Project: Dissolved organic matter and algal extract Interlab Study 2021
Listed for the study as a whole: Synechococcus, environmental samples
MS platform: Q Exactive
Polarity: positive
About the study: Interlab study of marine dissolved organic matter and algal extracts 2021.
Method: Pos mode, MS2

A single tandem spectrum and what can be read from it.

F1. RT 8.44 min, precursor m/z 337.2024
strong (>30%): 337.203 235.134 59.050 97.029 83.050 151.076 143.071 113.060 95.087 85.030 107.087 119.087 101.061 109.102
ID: Ion formula C19H29O5+; adduct and structure open.
Peak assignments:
59.050 C3H7O+
83.050 C5H7O+
85.030 C4H5O2+
95.087 C7H11+
97.029 C5H5O2+
101.061 C5H9O2+
107.087 C8H11+
109.102 C8H13+
113.060 C6H9O2+
119.087 C9H11+
143.071 C7H11O3+
151.076 C9H11O2+
235.134 C14H19O3+
337.203 precursor
